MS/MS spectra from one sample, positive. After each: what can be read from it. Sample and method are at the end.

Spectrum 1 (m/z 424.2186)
> '79.054': 102 = C6H7+
> '107.086': 124 = C8H11+
> '125.096': 148 = C8H13O+
> '135.081': 146 = C9H11O+
> '153.091': 224 = C9H13O2+
> '227.128': 1000 = C12H19O4+
Assignment: Likely formula C18H30O10 ([M+NH4]+, ion C18H34NO10+). Observed at 4.2 min.

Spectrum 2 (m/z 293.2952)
> '84.081': 265 = C5H10N+
> '138.128': 300 = C9H16N+
> '140.143': 138 = C9H18N+
> '152.144': 170 = C10H18N+
> '154.159': 369 = C10H20N+
> '155.154': 135 = C9H19N2+
> '222.222': 1000 = C15H28N+
> '223.217': 146 = C14H27N2+
> '225.233': 163 = C14H29N2+
> '293.295': 750 = precursor
Assignment: The ion is C19H37N2+. Observed at 4.3 min.

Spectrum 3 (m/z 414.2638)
> '158.097': 128 = C11H12N+
> '212.143': 119 = C15H18N+
> '214.159': 81 = C15H20N+
> '215.167': 83 = C15H21N+•
> '333.133': 71
> '361.128': 69
> '378.243': 121 = C25H32NO2+
> '379.139': 106
> '396.254': 388 = C25H34NO3+
> '414.265': 1000 = precursor
Assignment: Tentative composition C25H36NO4+. Observed at 4.5 min.

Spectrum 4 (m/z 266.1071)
> '182.050': 1000 = C6H8N5S+
> '231.070': 94 = C11H11N4S+
> '248.096': 211 = C11H14N5S+
> '266.107': 613 = precursor
Assignment: The ion is C11H16N5OS+. Likely class: Imidazopyrimidines. Observed at 4.5 min.

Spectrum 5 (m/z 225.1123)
> '107.086': 138 = C8H11+
> '119.086': 308 = C9H11+
> '133.101': 183
> '147.081': 243 = C10H11O+
> '161.096': 423 = C11H13O+
> '165.091': 324 = C10H13O2+
> '179.107': 1000 = C11H15O2+
> '189.091': 363 = C12H13O2+
> '207.102': 270 = C12H15O3+
> '225.112': 160 = precursor
Assignment: The ion is C12H17O4+. Observed at 5.5 min.

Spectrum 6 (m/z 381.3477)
> '84.081': 164 = C5H10N+
> '93.070': 796 = C7H9+
> '95.086': 311 = C7H11+
> '105.070': 203 = C8H9+
> '125.096': 151 = C8H13O+
> '140.143': 277 = C9H18N+
> '157.170': 175 = C9H21N2+
> '278.248': 301 = C18H32NO+
> '317.295': 223 = C21H37N2+
> '381.348': 1000 = precursor
Assignment: Tentative composition C23H45N2O2+. Observed at 5.6 min.

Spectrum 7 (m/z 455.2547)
> '165.103': 1000 = C9H13N2O+
> '175.087': 844 = C10H11N2O+
> '191.118': 357 = C11H15N2O+
> '229.122': 958 = C15H17O2+
> '247.132': 322
> '255.138': 839 = C17H19O2+
> '273.149': 951 = C17H21O3+
> '291.159': 351 = C17H23O4+
> '395.233': 296 = C24H31N2O3+
> '455.255': 867 = precursor
Assignment: The ion is C26H35N2O5+. Observed at 5.6 min.

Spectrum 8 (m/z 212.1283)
> '120.081': 115 = C8H10N+
> '148.076': 1000 = C9H10NO+
> '150.092': 313 = C9H12NO+
> '180.102': 65 = C10H14NO2+
> '212.128': 104 = precursor
Assignment: Likely formula C11H17NO3 ([M+H]+, ion C11H18NO3+). Observed at 5.7 min.

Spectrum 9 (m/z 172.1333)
> '81.070': 56 = C6H9+
> '83.086': 46 = C6H11+
> '95.086': 67 = C7H11+
> '109.101': 1000 = C8H13+
> '111.081': 41 = C7H11O+
> '119.086': 78 = C9H11+
> '137.096': 63 = C9H13O+
> '155.107': 183 = C9H15O2+
Assignment: Likely formula C9H14O2 ([M+NH4]+, ion C9H18NO2+). Observed at 5.7 min.

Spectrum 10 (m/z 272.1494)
> '107.086': 184 = C8H11+
> '121.101': 64
> '131.086': 68 = C10H11+
> '135.081': 139 = C9H11O+
> '149.096': 481 = C10H13O+
> '153.091': 82 = C9H13O2+
> '177.091': 145 = C11H13O2+
> '195.102': 1000 = C11H15O3+
> '237.112': 53 = C13H17O4+
> '255.123': 61 = C13H19O5+
Assignment: Likely formula C13H18O5 ([M+NH4]+, ion C13H22NO5+). Observed at 5.8 min.

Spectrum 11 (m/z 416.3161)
> '160.112': 48 = C11H14N+
> '184.112': 20 = C13H14N+
> '186.128': 253 = C13H16N+
> '188.144': 26 = C13H18N+
> '212.144': 28 = C15H18N+
> '226.159': 114 = C16H20N+
> '380.295': 20 = C26H38NO+
> '381.154': 19
> '398.306': 21 = C26H40NO2+
> '416.317': 1000 = precursor
Assignment: The ion is C26H42NO3+. Observed at 5.8 min.

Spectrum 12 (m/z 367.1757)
> '99.044': 500 = C5H7O2+
> '145.101': 527
> '225.128': 573 = C16H17O+
> '243.138': 688 = C16H19O2+
> '253.123': 662 = C17H17O2+
> '271.133': 973 = C17H19O3+
> '289.143': 463 = C17H21O4+
> '299.128': 1000 = C18H19O4+
> '317.139': 548 = C18H21O5+
> '350.167': 521
Assignment: Likely formula C19H26O7 ([M+H]+, ion C19H27O7+). Observed at 6.4 min.

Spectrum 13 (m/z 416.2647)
> '149.096': 536 = C10H13O+
> '175.076': 607 = C11H11O2+
> '203.070': 637 = C12H11O3+
> '313.180': 902 = C20H25O3+
> '331.191': 1000 = C20H27O4+
> '335.185': 609 = C19H27O5+
> '363.179': 829
> '363.218': 991 = C21H31O5+
> '381.154': 665
> '381.191': 805
Assignment: Likely formula C21H34O7 ([M+NH4]+, ion C21H38NO7+). Observed at 6.6 min.

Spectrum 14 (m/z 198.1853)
> '81.070': 370 = C6H9+
> '83.086': 624 = C6H11+
> '93.070': 248 = C7H9+
> '95.086': 247 = C7H11+
> '97.101': 416 = C7H13+
> '107.086': 375 = C8H11+
> '121.101': 320
> '163.148': 888 = C12H19+
> '181.159': 459 = C12H21O+
> '198.185': 1000 = precursor
Assignment: The ion is C12H24NO+. Observed at 6.6 min.

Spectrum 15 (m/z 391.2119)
> '95.049': 116 = C6H7O+
> '121.065': 171 = C8H9O+
> '149.024': 1000 = C8H5O3+
> '151.076': 66 = C9H11O2+
> '167.034': 75 = C8H7O4+
> '169.086': 79 = C9H13O3+
> '217.122': 77 = C14H17O2+
> '359.197': 89
> '373.202': 72
> '391.215': 72 = precursor
Assignment: The ion is C22H31O6+. Observed at 6.7 min.

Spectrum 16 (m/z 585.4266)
> '81.070': 21 = C6H9+
> '89.060': 34
> '93.070': 22 = C7H9+
> '107.086': 22 = C8H11+
> '121.101': 22
> '123.081': 21 = C8H11O+
> '184.074': 28
> '246.222': 436 = C17H28N+
> '567.417': 248 = C35H55N2O4+
> '585.428': 1000 = precursor
Assignment: The ion is C35H57N2O5+. Observed at 7.1 min.

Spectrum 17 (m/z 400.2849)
> '160.112': 397 = C11H14N+
> '162.128': 309 = C11H16N+
> '174.128': 410 = C12H16N+
> '175.136': 403 = C12H17N+•
> '292.191': 491 = C17H26NO3+
> '364.264': 1000 = C25H34NO+
> '365.160': 326
> '365.198': 327
> '382.275': 642 = C25H36NO2+
> '400.286': 702 = precursor
Assignment: The ion is C25H38NO3+. Observed at 7.1 min.

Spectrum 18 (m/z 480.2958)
> '93.070': 90 = C7H9+
> '107.086': 99 = C8H11+
> '119.086': 99 = C9H11+
> '123.080': 86 = C8H11O+
> '127.039': 260 = C6H7O3+
> '133.101': 85
> '381.206': 84 = C24H29O4+
> '427.215': 134
> '445.232': 140
> '480.297': 1000 = precursor
Assignment: Likely formula C26H38O7 ([M+NH4]+, ion C26H42NO7+). Observed at 7.2 min.

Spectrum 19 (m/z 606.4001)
> '89.060': 74
> '95.049': 50 = C6H7O+
> '104.107': 58 = C5H14NO+
> '107.085': 56 = C8H11+
> '122.097': 94 = C8H12N+
> '140.107': 1000 = C8H14NO+
> '184.074': 132 = C9H12O4+•
> '546.380': 60 = C32H52NO6+
> '588.392': 115
> '606.401': 894 = precursor
Assignment: The ion is C34H56NO8+. Observed at 7.3 min.

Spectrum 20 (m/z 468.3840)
> '81.070': 29 = C6H9+
> '93.070': 28 = C7H9+
> '95.086': 28 = C7H11+
> '107.086': 37 = C8H11+
> '119.086': 28 = C9H11+
> '150.128': 44 = C10H16N+
> '290.248': 351 = C19H32NO+
> '433.234': 29
> '450.374': 191 = C31H48NO+
> '468.384': 1000 = precursor
Assignment: Tentative composition C31H50NO2+. Observed at 7.4 min.

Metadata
Source given for the study: Ocean Environmental Samples
Mass spectrometer: Q Exactive
Method: Q Exactive
Dataset: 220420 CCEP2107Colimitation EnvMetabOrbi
